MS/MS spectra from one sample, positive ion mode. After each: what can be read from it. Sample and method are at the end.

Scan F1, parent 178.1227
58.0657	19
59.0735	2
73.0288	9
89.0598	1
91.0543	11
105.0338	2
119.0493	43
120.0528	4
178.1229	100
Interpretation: Ion formula C11H16NO+; adduct and structure open. Estimated probability 1.00. Retention 3.8 min.
Annotated peaks: 58.0657: C3H8N+ (loss of C8H8O) | 91.0543: C7H7+ (loss of C4H9NO) | 105.0338: C7H5O+ (loss of C4H11N) | 119.0493: C8H7O+ (loss of C3H9N) | 178.1229: precursor
Chance of each structure for C11H16NO [M]+: (3-formylphenyl)methyl-trimethylazanium, C[N+](C)(C)Cc1cccc(C=O)c1, p=34% | (2-formylphenyl)methyl-trimethylazanium, C[N+](C)(C)Cc1ccccc1C=O, p=27% | trimethyl(phenacyl)azanium, C[N+](C)(C)CC(=O)c1ccccc1, p=16% | (4-formylphenyl)methyl-trimethylazanium, C[N+](C)(C)Cc1ccc(C=O)cc1, p=4% | not listed, p=19%

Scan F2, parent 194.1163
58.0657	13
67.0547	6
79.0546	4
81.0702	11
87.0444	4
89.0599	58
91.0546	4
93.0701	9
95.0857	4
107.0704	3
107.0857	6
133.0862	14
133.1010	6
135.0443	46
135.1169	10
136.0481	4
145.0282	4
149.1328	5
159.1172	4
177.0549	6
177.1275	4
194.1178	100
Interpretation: Ion formula C11H16NO2+; adduct and structure open. Estimated probability 1.00. Retention 3.8 min.
Annotated peaks: 58.0657: C3H8N+ (loss of C8H8O2) | 67.0547: C5H7+ (loss of C6H9NO2) | 79.0546: C6H7+ (loss of C5H9NO2) | 81.0702: C6H9+ (loss of C5H7NO2) | 87.0444: C4H7O2+ (loss of C7H9N) | 91.0546: C7H7+ (loss of C4H9NO2) | 93.0701: C7H9+ (loss of C4H7NO2) | 95.0857: C7H11+ (loss of C4H5NO2) | 107.0857: C8H11+ (loss of C3H5NO2) | 133.1010: C10H13+ (loss of CH3NO2) | 135.0443: C8H7O2+ (loss of C3H9N) | 135.1169: C10H15+ (loss of CHNO2) | 194.1178: precursor
Chance of each structure for C11H16NO2 [M]+: (4-carboxyphenyl)methyl-trimethylazanium, C[N+](C)(C)Cc1ccc(C(=O)O)cc1, p=15% | not listed, p=85%

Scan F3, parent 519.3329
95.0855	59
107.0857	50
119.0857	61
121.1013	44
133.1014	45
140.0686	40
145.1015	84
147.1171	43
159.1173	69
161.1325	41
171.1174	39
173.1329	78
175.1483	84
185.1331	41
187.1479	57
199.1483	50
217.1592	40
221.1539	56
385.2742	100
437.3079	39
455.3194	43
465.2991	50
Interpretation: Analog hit: ilexgeninA | CC1CCC2(C(=O)O)CCC3(C)C(=CCC4C5(C)CCC(O)C(C)(C(=O)O)C5CCC43C)C2C1(C)O | [M+H]+ | delta +15.9949 | +O. (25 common, 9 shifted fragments) That gives C30H46O7 ([M+H]+). The link is tentative. Retention 3.9 min.
Annotated peaks: 95.0855: C7H11+ | 107.0857: C8H11+ | 119.0857: C9H11+ | 121.1013: C9H13+ | 133.1014: C10H13+ | 145.1015: C11H13+ | 147.1171: C11H15+ | 159.1173: C12H15+ | 161.1325: C12H17+ | 171.1174: C13H15+ | 173.1329: C13H17+ | 175.1483: C13H19+ | 185.1331: C14H17+ | 187.1479: C14H19+ | 199.1483: C15H19+ | 217.1592: C15H21O+ | 221.1539: C14H21O2+ | 437.3079: C29H41O3+ (loss of CH6O4)

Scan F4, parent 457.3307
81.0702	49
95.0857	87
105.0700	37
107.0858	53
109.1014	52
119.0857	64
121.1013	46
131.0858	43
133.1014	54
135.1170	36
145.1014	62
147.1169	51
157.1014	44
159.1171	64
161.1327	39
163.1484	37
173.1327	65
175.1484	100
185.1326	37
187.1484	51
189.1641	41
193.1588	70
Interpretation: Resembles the [M+H-H2O]+ spectrum of Asiatic Acid (CC1CCC2(C(=O)O)CCC3(C)C(=CCC4C5(C)CC(O)C(O)C(C)(CO)C5CCC43C)C2C1C, m/z 471.3469); the precursor differs by -CH2. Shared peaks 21, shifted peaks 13. Ion formula C29H45O4+. The scaffold is a hypothesis. Retention 3.9 min.
Annotated peaks: 81.0702: C6H9+ | 95.0857: C7H11+ | 105.0700: C8H9+ | 107.0858: C8H11+ | 109.1014: C8H13+ | 119.0857: C9H11+ | 121.1013: C9H13+ | 131.0858: C10H11+ | 133.1014: C10H13+ | 135.1170: C10H15+ | 145.1014: C11H13+ | 147.1169: C11H15+ | 157.1014: C12H13+ | 159.1171: C12H15+ | 161.1327: C12H17+ | 163.1484: C12H19+ | 173.1327: C13H17+ | 175.1484: C13H19+ | 185.1326: C14H17+ | 187.1484: C14H19+ | 189.1641: C14H21+

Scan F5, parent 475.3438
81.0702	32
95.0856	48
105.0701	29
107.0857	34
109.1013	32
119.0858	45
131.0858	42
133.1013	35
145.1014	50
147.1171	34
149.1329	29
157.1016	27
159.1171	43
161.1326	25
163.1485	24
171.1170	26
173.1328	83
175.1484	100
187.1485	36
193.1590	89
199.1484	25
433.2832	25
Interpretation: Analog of ilexgeninA (CC1CCC2(C(=O)O)CCC3(C)C(=CCC4C5(C)CCC(O)C(C)(C(=O)O)C5CCC43C)C2C1(C)O); mass difference -27.9949, -CO. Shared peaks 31, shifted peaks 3. Likely C29H46O5, observed as [M+H]+. The formula is firmer than the structure. Retention 3.9 min.
Annotated peaks: 81.0702: C6H9+ | 95.0856: C7H11+ | 105.0701: C8H9+ | 107.0857: C8H11+ | 109.1013: C8H13+ | 119.0858: C9H11+ | 131.0858: C10H11+ | 133.1013: C10H13+ | 145.1014: C11H13+ | 147.1171: C11H15+ | 149.1329: C11H17+ | 157.1016: C12H13+ | 159.1171: C12H15+ | 161.1326: C12H17+ | 163.1485: C12H19+ | 171.1170: C13H15+ | 173.1328: C13H17+ | 175.1484: C13H19+ | 187.1485: C14H19+ | 193.1590: C13H21O+ | 199.1484: C15H19+

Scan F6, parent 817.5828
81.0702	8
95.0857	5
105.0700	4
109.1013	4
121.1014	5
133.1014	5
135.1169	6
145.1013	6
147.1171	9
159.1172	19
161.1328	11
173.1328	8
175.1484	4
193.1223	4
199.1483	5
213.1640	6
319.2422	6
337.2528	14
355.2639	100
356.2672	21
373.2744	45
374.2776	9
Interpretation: Ion formula C48H81O10+; adduct and structure open. Class: Steroids and steroid derivatives. Estimated probability 1.00. Retention 3.9 min.
Annotated peaks: 81.0702: C6H9+ | 95.0857: C7H11+ | 105.0700: C8H9+ | 109.1013: C8H13+ | 121.1014: C9H13+ | 133.1014: C10H13+ | 135.1169: C10H15+ | 145.1013: C11H13+ | 147.1171: C11H15+ | 159.1172: C12H15+ | 161.1328: C12H17+ | 173.1328: C13H17+ | 175.1484: C13H19+ | 193.1223: C12H17O2+ | 199.1483: C15H19+ | 213.1640: C16H21+ | 319.2422: C24H31+ | 337.2528: C24H33O+ | 355.2639: C24H35O2+ | 373.2744: C24H37O3+
Chance of each structure for C24H40O5 [2M+H]+: Muricholic acid, CC(CCC(=O)O)C1CCC2C3C(O)C(O)C4CC(O)CCC4(C)C3CCC12C, p=30% | not listed, p=70%

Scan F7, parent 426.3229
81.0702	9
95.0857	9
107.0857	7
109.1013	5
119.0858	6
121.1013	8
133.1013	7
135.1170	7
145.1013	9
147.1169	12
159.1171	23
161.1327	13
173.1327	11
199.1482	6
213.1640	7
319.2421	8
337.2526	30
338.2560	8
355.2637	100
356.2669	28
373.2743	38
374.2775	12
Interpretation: [M+NH4]+ of C24H40O5. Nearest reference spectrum cholic acid, CC(CCC(=O)O)C1CCC2C3C(O)CC4CC(O)CCC4(C)C3CC(O)C12C; the fit is partial, so an isomer is as likely. Retention 3.9 min.
Annotated peaks: 81.0702: C6H9+ | 95.0857: C7H11+ | 107.0857: C8H11+ | 109.1013: C8H13+ | 119.0858: C9H11+ | 121.1013: C9H13+ | 133.1013: C10H13+ | 135.1170: C10H15+ | 145.1013: C11H13+ | 147.1169: C11H15+ | 159.1171: C12H15+ | 161.1327: C12H17+ | 173.1327: C13H17+ | 199.1482: C15H19+ | 213.1640: C16H21+ | 337.2526: C24H33O+ (loss of H11NO4) | 355.2637: C24H35O2+ (loss of H9NO3) | 373.2743: C24H37O3+ (loss of 2 H2O + NH3)

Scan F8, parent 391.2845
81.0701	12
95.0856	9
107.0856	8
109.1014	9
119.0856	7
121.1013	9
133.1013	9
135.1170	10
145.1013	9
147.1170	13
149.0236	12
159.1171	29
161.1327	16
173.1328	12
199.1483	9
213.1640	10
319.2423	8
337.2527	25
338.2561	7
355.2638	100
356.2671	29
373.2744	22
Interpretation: Likely formula C24H38O4 ([M+H]+, ion C24H39O4+). Estimated probability 0.81. Retention 3.9 min.
Annotated peaks: 81.0701: C6H9+ | 95.0856: C7H11+ | 107.0856: C8H11+ | 109.1014: C8H13+ | 119.0856: C9H11+ | 121.1013: C9H13+ | 133.1013: C10H13+ | 135.1170: C10H15+ | 145.1013: C11H13+ | 147.1170: C11H15+ | 149.0236: C8H5O3+ | 159.1171: C12H15+ | 161.1327: C12H17+ | 173.1328: C13H17+ | 199.1483: C15H19+ (loss of C9H20O4) | 213.1640: C16H21+ (loss of C8H18O4) | 319.2423: C24H31+ (loss of H8O4) | 337.2527: C24H33O+ (loss of 3 H2O) | 355.2638: C24H35O2+ (loss of 2 H2O) | 373.2744: C24H37O3+ (loss of H2O)
Chance of each structure for C24H38O4 [M+H]+: 3beta,6beta-Dihydroxychol-4-en-24-oic Acid, CC(CCC(=O)O)C1CCC2C3CC(O)C4=CC(O)CCC4(C)C3CCC12C, p=6% | 3beta,7beta-Dihydroxychol-5-en-24-oic Acid, CC(CCC(=O)O)C1CCC2C3C(O)C=C4CC(O)CCC4(C)C3CCC12C, p=6% | not listed, p=88%

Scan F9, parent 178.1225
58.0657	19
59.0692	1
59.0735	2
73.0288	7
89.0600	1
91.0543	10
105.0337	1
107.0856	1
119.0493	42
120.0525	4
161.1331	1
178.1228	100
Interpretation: Ion formula C11H16NO+; adduct and structure open. Estimated probability 1.00. Retention 4.0 min.
Annotated peaks: 58.0657: C3H8N+ (loss of C8H8O) | 91.0543: C7H7+ (loss of C4H9NO) | 119.0493: C8H7O+ (loss of C3H9N) | 178.1228: precursor
Chance of each structure for C11H16NO [M]+: (3-formylphenyl)methyl-trimethylazanium, C[N+](C)(C)Cc1cccc(C=O)c1, p=34% | (2-formylphenyl)methyl-trimethylazanium, C[N+](C)(C)Cc1ccccc1C=O, p=27% | trimethyl(phenacyl)azanium, C[N+](C)(C)CC(=O)c1ccccc1, p=16% | (4-formylphenyl)methyl-trimethylazanium, C[N+](C)(C)Cc1ccc(C=O)cc1, p=4% | not listed, p=19%

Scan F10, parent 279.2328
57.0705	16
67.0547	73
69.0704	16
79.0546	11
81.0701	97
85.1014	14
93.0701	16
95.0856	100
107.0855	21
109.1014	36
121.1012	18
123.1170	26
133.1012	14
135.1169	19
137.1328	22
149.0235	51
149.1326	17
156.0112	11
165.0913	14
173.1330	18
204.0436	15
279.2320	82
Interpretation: Ion formula C18H31O2+; adduct and structure open. Estimated probability 1.00. Retention 4.0 min.
Annotated peaks: 57.0705: C4H9+ | 67.0547: C5H7+ | 69.0704: C5H9+ | 79.0546: C6H7+ | 81.0701: C6H9+ (loss of C12H22O2) | 85.1014: C6H13+ (loss of C12H18O2) | 93.0701: C7H9+ (loss of C11H22O2) | 95.0856: C7H11+ (loss of C11H20O2) | 107.0855: C8H11+ (loss of C10H20O2) | 109.1014: C8H13+ (loss of C10H18O2) | 121.1012: C9H13+ (loss of C9H18O2) | 123.1170: C9H15+ (loss of C9H16O2) | 133.1012: C10H13+ (loss of C8H18O2) | 135.1169: C10H15+ (loss of C8H16O2) | 137.1328: C10H17+ (loss of C8H14O2) | 149.1326: C11H17+ (loss of C7H14O2) | 165.0913: C10H13O2+ (loss of C8H18) | 279.2320: precursor

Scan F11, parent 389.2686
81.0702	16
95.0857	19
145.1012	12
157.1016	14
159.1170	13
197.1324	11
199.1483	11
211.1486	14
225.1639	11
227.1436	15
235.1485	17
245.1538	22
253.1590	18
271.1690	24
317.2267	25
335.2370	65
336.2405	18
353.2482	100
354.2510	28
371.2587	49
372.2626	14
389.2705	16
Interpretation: Ion formula C24H37O4+; adduct and structure open. Estimated probability 1.00. Retention 4.0 min.
Annotated peaks: 81.0702: C6H9+ | 95.0857: C7H11+ | 145.1012: C11H13+ | 157.1016: C12H13+ | 159.1170: C12H15+ | 197.1324: C15H17+ (loss of C9H20O4) | 199.1483: C15H19+ (loss of C9H18O4) | 211.1486: C16H19+ (loss of C8H18O4) | 225.1639: C17H21+ (loss of C7H16O4) | 227.1436: C16H19O+ (loss of C8H18O3) | 245.1538: C16H21O2+ (loss of C8H16O2) | 271.1690: C18H23O2+ (loss of C6H14O2) | 317.2267: C24H29+ (loss of H8O4) | 335.2370: C24H31O+ (loss of 3 H2O) | 353.2482: C24H33O2+ (loss of 2 H2O) | 371.2587: C24H35O3+ (loss of H2O) | 389.2705: precursor

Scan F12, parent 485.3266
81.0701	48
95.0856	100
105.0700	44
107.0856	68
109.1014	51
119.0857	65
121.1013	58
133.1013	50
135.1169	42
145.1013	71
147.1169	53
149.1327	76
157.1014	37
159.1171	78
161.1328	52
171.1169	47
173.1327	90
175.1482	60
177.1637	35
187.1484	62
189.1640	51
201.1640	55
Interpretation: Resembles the [M+H-H2O]+ spectrum of Asiatic Acid (CC1CCC2(C(=O)O)CCC3(C)C(=CCC4C5(C)CC(O)C(O)C(C)(CO)C5CCC43C)C2C1C, m/z 471.3469); the precursor differs by +O -H2. (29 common, 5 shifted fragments) That gives C30H45O5+. Likely change: CH2 oxidized to a carbonyl. Treat the relationship as a lead only. Retention 4.0 min.
Annotated peaks: 81.0701: C6H9+ | 95.0856: C7H11+ | 105.0700: C8H9+ | 107.0856: C8H11+ | 109.1014: C8H13+ | 119.0857: C9H11+ | 121.1013: C9H13+ | 133.1013: C10H13+ | 135.1169: C10H15+ | 145.1013: C11H13+ | 147.1169: C11H15+ | 149.1327: C11H17+ | 157.1014: C12H13+ | 159.1171: C12H15+ | 161.1328: C12H17+ | 171.1169: C13H15+ | 173.1327: C13H17+ | 175.1482: C13H19+ | 177.1637: C13H21+ | 187.1484: C14H19+ | 189.1640: C14H21+ | 201.1640: C15H21+

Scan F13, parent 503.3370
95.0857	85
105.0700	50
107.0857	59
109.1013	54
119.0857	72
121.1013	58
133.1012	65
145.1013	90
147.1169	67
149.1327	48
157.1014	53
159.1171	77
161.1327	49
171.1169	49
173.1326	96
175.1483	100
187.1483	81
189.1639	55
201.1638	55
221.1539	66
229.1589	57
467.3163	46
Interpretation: [M+H]+ of C30H46O6. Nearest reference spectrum ilexgeninA, CC1CCC2(C(=O)O)CCC3(C)C(=CCC4C5(C)CCC(O)C(C)(C(=O)O)C5CCC43C)C2C1(C)O; the fit is partial, so an isomer is as likely. Retention 4.0 min.
Annotated peaks: 95.0857: C7H11+ | 105.0700: C8H9+ | 107.0857: C8H11+ | 109.1013: C8H13+ | 119.0857: C9H11+ | 121.1013: C9H13+ | 133.1012: C10H13+ | 145.1013: C11H13+ | 147.1169: C11H15+ | 149.1327: C11H17+ | 157.1014: C12H13+ | 159.1171: C12H15+ | 161.1327: C12H17+ | 171.1169: C13H15+ | 173.1326: C13H17+ | 175.1483: C13H19+ | 187.1483: C14H19+ | 189.1639: C14H21+ | 201.1638: C15H21+ | 221.1539: C14H21O2+ | 467.3163: C30H43O4+ (loss of 2 H2O)

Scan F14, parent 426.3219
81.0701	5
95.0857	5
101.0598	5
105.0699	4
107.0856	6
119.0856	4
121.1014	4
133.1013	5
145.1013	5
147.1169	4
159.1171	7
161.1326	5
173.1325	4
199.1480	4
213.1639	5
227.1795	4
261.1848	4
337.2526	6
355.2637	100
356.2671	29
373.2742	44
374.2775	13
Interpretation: Neutral formula C24H40O5 ([M+NH4]+); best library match cholic acid, SMILES CC(CCC(=O)O)C1CCC2C3C(O)CC4CC(O)CCC4(C)C3CC(O)C12C. Retention 4.1 min.
Annotated peaks: 81.0701: C6H9+ | 95.0857: C7H11+ | 101.0598: C5H9O2+ (piece *C(C)CCC(=O)O) | 105.0699: C8H9+ | 107.0856: C8H11+ | 119.0856: C9H11+ | 121.1014: C9H13+ | 133.1013: C10H13+ | 145.1013: C11H13+ | 147.1169: C11H15+ | 159.1171: C12H15+ | 161.1326: C12H17+ | 173.1325: C13H17+ | 199.1480: C15H19+ | 213.1639: C16H21+ | 227.1795: C17H23+ (loss of C7H21NO5) | 337.2526: C24H33O+ (loss of H11NO4) | 355.2637: C24H35O2+ (loss of H9NO3) | 373.2742: C24H37O3+ (loss of 2 H2O + NH3)

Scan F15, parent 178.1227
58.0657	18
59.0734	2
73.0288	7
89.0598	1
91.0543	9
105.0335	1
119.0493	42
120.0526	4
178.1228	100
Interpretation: Ion formula C11H16NO+; adduct and structure open. Estimated probability 1.00. Retention 4.1 min.
Annotated peaks: 58.0657: C3H8N+ (loss of C8H8O) | 91.0543: C7H7+ (loss of C4H9NO) | 119.0493: C8H7O+ (loss of C3H9N) | 178.1228: precursor
Chance of each structure for C11H16NO [M]+: (3-formylphenyl)methyl-trimethylazanium, C[N+](C)(C)Cc1cccc(C=O)c1, p=34% | (2-formylphenyl)methyl-trimethylazanium, C[N+](C)(C)Cc1ccccc1C=O, p=27% | trimethyl(phenacyl)azanium, C[N+](C)(C)CC(=O)c1ccccc1, p=16% | (4-formylphenyl)methyl-trimethylazanium, C[N+](C)(C)Cc1ccc(C=O)cc1, p=4% | not listed, p=19%

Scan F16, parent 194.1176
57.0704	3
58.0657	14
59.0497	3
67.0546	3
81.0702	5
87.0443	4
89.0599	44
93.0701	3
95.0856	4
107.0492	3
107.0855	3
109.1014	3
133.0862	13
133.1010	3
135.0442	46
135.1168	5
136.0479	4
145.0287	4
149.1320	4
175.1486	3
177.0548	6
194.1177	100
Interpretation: Ion formula C11H16NO2+; adduct and structure open. Estimated probability 1.00. Retention 4.2 min.
Annotated peaks: 57.0704: C4H9+ (loss of C7H7NO2) | 58.0657: C3H8N+ (loss of C8H8O2) | 59.0497: C3H7O+ (loss of C8H9NO) | 67.0546: C5H7+ (loss of C6H9NO2) | 81.0702: C6H9+ (loss of C5H7NO2) | 87.0443: C4H7O2+ (loss of C7H9N) | 93.0701: C7H9+ (loss of C4H7NO2) | 95.0856: C7H11+ (loss of C4H5NO2) | 107.0492: C7H7O+ (loss of C4H9NO) | 107.0855: C8H11+ (loss of C3H5NO2) | 109.1014: C8H13+ (loss of C3H3NO2) | 133.1010: C10H13+ (loss of CH3NO2) | 135.0442: C8H7O2+ (loss of C3H9N) | 135.1168: C10H15+ (loss of CHNO2) | 194.1177: precursor
Chance of each structure for C11H16NO2 [M]+: (4-carboxyphenyl)methyl-trimethylazanium, C[N+](C)(C)Cc1ccc(C(=O)O)cc1, p=15% | not listed, p=85%

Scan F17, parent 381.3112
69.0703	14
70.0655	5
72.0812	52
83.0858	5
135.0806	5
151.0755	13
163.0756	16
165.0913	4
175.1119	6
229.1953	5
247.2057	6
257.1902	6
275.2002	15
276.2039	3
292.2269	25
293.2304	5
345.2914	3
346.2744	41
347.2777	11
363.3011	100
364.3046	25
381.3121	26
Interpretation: Likely formula C22H40N2O3 ([M+H]+, ion C22H41N2O3+). Estimated probability 0.95. Retention 4.2 min.
Annotated peaks: 69.0703: C5H9+ | 70.0655: C4H8N+ | 72.0812: C4H10N+ | 83.0858: C6H11+ | 135.0806: C9H11O+ | 151.0755: C9H11O2+ | 163.0756: C10H11O2+ | 175.1119: C12H15O+ | 247.2057: C17H27O+ (loss of C5H14N2O2) | 292.2269: C18H30NO2+ (loss of C4H11NO) | 346.2744: C22H36NO2+ (loss of H2O + NH3) | 363.3011: C22H39N2O2+ (loss of H2O) | 381.3121: precursor

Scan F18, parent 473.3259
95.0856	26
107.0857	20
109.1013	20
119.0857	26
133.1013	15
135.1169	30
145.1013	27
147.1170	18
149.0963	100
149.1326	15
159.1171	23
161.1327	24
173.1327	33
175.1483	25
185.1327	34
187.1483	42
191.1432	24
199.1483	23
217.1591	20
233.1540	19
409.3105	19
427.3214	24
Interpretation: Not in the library, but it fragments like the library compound (C=C(C)C1CCC2(C(=O)O)CCC3(C)C(CCC4C5(C)CCC(=O)C(C)(C)C5C(O)CC43C)C12) offset by +1.9793 = +O -CH2. (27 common, 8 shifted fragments) Formula C29H44O5, [M+H]+. The scaffold is a hypothesis. Retention 4.3 min.
Annotated peaks: 95.0856: C7H11+ | 107.0857: C8H11+ | 109.1013: C8H13+ | 119.0857: C9H11+ | 133.1013: C10H13+ | 135.1169: C10H15+ | 145.1013: C11H13+ | 147.1170: C11H15+ | 149.0963: C10H13O+ | 149.1326: C11H17+ | 159.1171: C12H15+ | 161.1327: C12H17+ | 173.1327: C13H17+ | 175.1483: C13H19+ | 185.1327: C14H17+ | 187.1483: C14H19+ | 191.1432: C13H19O+ | 199.1483: C15H19+ | 217.1591: C15H21O+ | 233.1540: C15H21O2+ | 409.3105: C28H41O2+ (loss of CH2O2 + H2O)

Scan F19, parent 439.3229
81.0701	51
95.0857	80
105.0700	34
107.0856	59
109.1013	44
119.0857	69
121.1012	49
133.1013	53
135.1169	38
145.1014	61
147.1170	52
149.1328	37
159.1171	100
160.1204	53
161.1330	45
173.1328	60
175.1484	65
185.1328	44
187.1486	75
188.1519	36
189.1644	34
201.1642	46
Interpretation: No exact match. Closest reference: 3-Hydroxy-11-ursen-28,13-olide, CC1CCC23CCC4(C)C5(C)CCC6C(C)(C)C(O)CCC6(C)C5C=CC4(OC2=O)C3C1C ([M+H]+ 455.3520), shifted by -16.0313 (-CH4). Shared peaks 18, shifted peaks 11. Formula C29H42O3, [M+H]+. Treat the relationship as a lead only. Retention 4.3 min.
Annotated peaks: 81.0701: C6H9+ | 95.0857: C7H11+ | 105.0700: C8H9+ | 107.0856: C8H11+ | 109.1013: C8H13+ | 119.0857: C9H11+ | 121.1012: C9H13+ | 133.1013: C10H13+ | 135.1169: C10H15+ | 145.1014: C11H13+ | 147.1170: C11H15+ | 149.1328: C11H17+ | 159.1171: C12H15+ | 161.1330: C12H17+ | 173.1328: C13H17+ | 175.1484: C13H19+ | 185.1328: C14H17+ | 187.1486: C14H19+ | 189.1644: C14H21+ | 201.1642: C15H21+

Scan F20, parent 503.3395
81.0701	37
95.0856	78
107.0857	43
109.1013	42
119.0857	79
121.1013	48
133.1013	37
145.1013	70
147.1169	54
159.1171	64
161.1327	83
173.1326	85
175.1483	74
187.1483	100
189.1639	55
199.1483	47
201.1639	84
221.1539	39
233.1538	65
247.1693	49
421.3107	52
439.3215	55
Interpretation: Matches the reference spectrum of ilexgeninA. Formula C30H46O6, ion [M+H]+, structure CC1CCC2(C(=O)O)CCC3(C)C(=CCC4C5(C)CCC(O)C(C)(C(=O)O)C5CCC43C)C2C1(C)O. Retention 4.3 min.
Annotated peaks: 81.0701: C6H9+ | 95.0856: C7H11+ | 107.0857: C8H11+ | 109.1013: C8H13+ | 119.0857: C9H11+ | 121.1013: C9H13+ | 133.1013: C10H13+ | 145.1013: C11H13+ | 147.1169: C11H15+ | 159.1171: C12H15+ | 161.1327: C12H17+ | 173.1326: C13H17+ | 175.1483: C13H19+ | 187.1483: C14H19+ | 189.1639: C14H21+ | 199.1483: C15H19+ | 201.1639: C15H21+ | 221.1539: C14H21O2+ | 247.1693: C16H23O2+ | 421.3107: C29H41O2+ (loss of CH6O4) | 439.3215: C29H43O3+ (loss of CH2O2 + H2O)

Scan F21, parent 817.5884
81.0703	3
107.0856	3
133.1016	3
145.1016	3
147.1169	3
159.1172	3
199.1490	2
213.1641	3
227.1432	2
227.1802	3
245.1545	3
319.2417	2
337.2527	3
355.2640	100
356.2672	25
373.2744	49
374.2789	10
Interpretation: Ion formula C48H81O10+; adduct and structure open. Class: Steroids and steroid derivatives. Estimated probability 1.00. Retention 4.3 min.
Annotated peaks: 355.2640: C24H35O2+ | 373.2744: C24H37O3+
Chance of each structure for C24H40O5 [2M+H]+: cholic acid, CC(CCC(=O)O)C1CCC2C3C(O)CC4CC(O)CCC4(C)C3CC(O)C12C, p=30% | not listed, p=70%

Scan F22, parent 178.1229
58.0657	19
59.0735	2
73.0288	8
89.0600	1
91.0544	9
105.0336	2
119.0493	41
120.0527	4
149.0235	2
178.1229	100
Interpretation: Ion formula C11H16NO+; adduct and structure open. Estimated probability 1.00. Retention 4.3 min.
Annotated peaks: 58.0657: C3H8N+ (loss of C8H8O) | 91.0544: C7H7+ (loss of C4H9NO) | 119.0493: C8H7O+ (loss of C3H9N) | 178.1229: precursor
Chance of each structure for C11H16NO [M]+: (3-formylphenyl)methyl-trimethylazanium, C[N+](C)(C)Cc1cccc(C=O)c1, p=34% | (2-formylphenyl)methyl-trimethylazanium, C[N+](C)(C)Cc1ccccc1C=O, p=27% | trimethyl(phenacyl)azanium, C[N+](C)(C)CC(=O)c1ccccc1, p=16% | (4-formylphenyl)methyl-trimethylazanium, C[N+](C)(C)Cc1ccc(C=O)cc1, p=4% | not listed, p=19%

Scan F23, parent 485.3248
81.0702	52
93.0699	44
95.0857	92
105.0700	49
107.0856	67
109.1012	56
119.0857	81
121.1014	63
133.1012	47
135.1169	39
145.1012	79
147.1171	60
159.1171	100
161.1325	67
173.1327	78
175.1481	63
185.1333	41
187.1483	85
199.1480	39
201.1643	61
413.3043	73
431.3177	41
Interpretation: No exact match. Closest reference: Asiatic Acid, CC1CCC2(C(=O)O)CCC3(C)C(=CCC4C5(C)CC(O)C(O)C(C)(CO)C5CCC43C)C2C1C ([M+H-H2O]+ 471.3469), shifted by +13.9793 (+O -H2). 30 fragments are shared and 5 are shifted. Ion formula C30H45O5+. Likely change: CH2 oxidized to a carbonyl. The scaffold is a hypothesis. Retention 4.4 min.
Annotated peaks: 81.0702: C6H9+ | 93.0699: C7H9+ | 95.0857: C7H11+ | 105.0700: C8H9+ | 107.0856: C8H11+ | 109.1012: C8H13+ | 119.0857: C9H11+ | 121.1014: C9H13+ | 133.1012: C10H13+ | 135.1169: C10H15+ | 145.1012: C11H13+ | 147.1171: C11H15+ | 159.1171: C12H15+ | 161.1325: C12H17+ | 173.1327: C13H17+ | 175.1481: C13H19+ | 187.1483: C14H19+ | 199.1480: C15H19+ | 201.1643: C15H21+

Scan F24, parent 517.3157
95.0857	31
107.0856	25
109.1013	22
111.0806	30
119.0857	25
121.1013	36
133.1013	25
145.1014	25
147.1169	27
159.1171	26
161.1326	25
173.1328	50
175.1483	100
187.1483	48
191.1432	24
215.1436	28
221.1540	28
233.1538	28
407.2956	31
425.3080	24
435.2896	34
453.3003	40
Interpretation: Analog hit: ilexgeninA | CC1CCC2(C(=O)O)CCC3(C)C(=CCC4C5(C)CCC(O)C(C)(C(=O)O)C5CCC43C)C2C1(C)O | [M+H]+ | delta +13.9793 | +O -H2. (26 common, 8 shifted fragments) Likely C30H44O7, observed as [M+H]+. Reads as CH2 oxidized to a carbonyl. Treat the relationship as a lead only. Retention 4.4 min.
Annotated peaks: 95.0857: C7H11+ | 107.0856: C8H11+ | 109.1013: C8H13+ | 119.0857: C9H11+ | 121.1013: C9H13+ | 133.1013: C10H13+ | 145.1014: C11H13+ | 147.1169: C11H15+ | 159.1171: C12H15+ | 161.1326: C12H17+ | 173.1328: C13H17+ | 175.1483: C13H19+ | 187.1483: C14H19+ | 191.1432: C13H19O+ | 215.1436: C15H19O+ | 221.1540: C14H21O2+ | 233.1538: C15H21O2+ | 407.2956: C28H39O2+ (loss of C2H6O5) | 435.2896: C29H39O3+ (loss of CH6O4) | 453.3003: C29H41O4+ (loss of CH2O2 + H2O)

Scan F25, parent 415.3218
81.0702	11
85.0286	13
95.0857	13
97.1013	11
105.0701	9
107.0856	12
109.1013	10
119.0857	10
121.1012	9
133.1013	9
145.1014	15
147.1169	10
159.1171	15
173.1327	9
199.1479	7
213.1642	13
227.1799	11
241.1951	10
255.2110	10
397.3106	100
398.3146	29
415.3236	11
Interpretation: Ion formula C27H43O3+; adduct and structure open. Estimated probability 1.00. Retention 4.4 min.
Annotated peaks: 81.0702: C6H9+ | 85.0286: C4H5O2+ | 95.0857: C7H11+ | 97.1013: C7H13+ | 105.0701: C8H9+ | 107.0856: C8H11+ | 109.1013: C8H13+ | 119.0857: C9H11+ | 121.1012: C9H13+ | 133.1013: C10H13+ | 145.1014: C11H13+ | 147.1169: C11H15+ | 159.1171: C12H15+ | 173.1327: C13H17+ | 199.1479: C15H19+ | 213.1642: C16H21+ | 227.1799: C17H23+ (loss of C10H20O3) | 241.1951: C18H25+ (loss of C9H18O3) | 255.2110: C19H27+ (loss of C8H16O3) | 397.3106: C27H41O2+ (loss of H2O) | 415.3236: precursor

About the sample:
Sample origin: Mus musculus
Acquired on: Q Exactive
Run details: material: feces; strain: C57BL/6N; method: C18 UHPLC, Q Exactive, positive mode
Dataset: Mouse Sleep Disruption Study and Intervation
Keywords: Sleep Disruption
